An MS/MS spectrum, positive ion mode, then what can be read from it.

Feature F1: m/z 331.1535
122.0360	320	C7H6O2+•
128.0603	279
137.0597	615	C8H9O2+
152.0599	251
153.0701	263	C12H9+
165.0697	999	C13H9+
167.0840	239
169.0651	284	C12H9O+
181.0625	547
182.0711	333
183.0806	208	C13H11O+
191.0827	227
195.0804	374	C14H11O+
196.0872	343	C14H12O+•
197.0598	464	C13H9O2+
210.0681	358	C14H10O2+•
211.0736	323
223.0758	340
224.0773	237
225.0907	266	C15H13O2+
253.0856	329	C16H13O3+ loss of C3H10O2
253.1209	214	C17H17O2+ loss of C2H6O3
Annotation: The ion is C19H23O5+. (p = 1.00). Elutes at 3.6 min.

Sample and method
Study organism: Homo sapiens
Acquired on: maXis
Study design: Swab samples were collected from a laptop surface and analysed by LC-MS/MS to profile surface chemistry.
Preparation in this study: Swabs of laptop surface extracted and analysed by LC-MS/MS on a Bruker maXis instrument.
Setting: laptop surface
Material: laptop surface swab
Dataset: laptop v3
Repository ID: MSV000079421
